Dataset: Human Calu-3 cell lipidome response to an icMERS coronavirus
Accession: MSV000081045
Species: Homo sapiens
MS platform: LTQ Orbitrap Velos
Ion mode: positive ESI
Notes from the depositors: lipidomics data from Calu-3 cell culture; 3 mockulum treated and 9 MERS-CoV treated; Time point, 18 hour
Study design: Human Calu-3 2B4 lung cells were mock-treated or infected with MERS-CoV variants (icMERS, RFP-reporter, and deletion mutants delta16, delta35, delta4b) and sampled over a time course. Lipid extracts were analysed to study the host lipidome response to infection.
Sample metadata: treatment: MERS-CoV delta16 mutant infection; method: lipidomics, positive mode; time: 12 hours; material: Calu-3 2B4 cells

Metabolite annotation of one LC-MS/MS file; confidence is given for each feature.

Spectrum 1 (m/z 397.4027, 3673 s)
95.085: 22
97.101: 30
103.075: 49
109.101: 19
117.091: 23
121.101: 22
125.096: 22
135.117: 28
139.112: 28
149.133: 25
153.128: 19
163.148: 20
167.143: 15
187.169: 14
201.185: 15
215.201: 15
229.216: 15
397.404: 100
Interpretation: Fragment formulas: 149.133 C11H17+, 139.112 C9H15O+, 135.117 C10H15+, 117.091 C6H13O2+, 103.075 C5H11O2+, 97.101 C7H13+. Best ion formula, uncertain: C26H53O2+. Class: Fatty Acyls. Estimated probability 0.85.

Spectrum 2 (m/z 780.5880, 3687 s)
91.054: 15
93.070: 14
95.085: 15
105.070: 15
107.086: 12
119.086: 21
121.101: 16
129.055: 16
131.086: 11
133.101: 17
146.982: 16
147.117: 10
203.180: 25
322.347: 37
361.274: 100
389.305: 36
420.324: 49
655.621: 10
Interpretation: Fragment formulas: 420.324 C22H47NO4P+, 361.274 C23H37O3+. Ion formula C45H83NO7P+; adduct and structure open. Class: Glycerophospholipids. Estimated probability 1.00.

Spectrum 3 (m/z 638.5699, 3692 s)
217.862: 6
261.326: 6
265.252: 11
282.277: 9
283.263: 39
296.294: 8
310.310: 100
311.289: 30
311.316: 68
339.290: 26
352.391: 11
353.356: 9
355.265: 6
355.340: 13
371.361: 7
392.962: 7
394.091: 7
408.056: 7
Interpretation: Assigned ions: 339.290 C21H39O3+, 310.310 C20H40NO+, 296.294 C19H38NO+, 283.263 C18H35O2+. Ion formula C39H76NO5+; adduct and structure open. Class: Glycerolipids. Estimated probability 0.92.
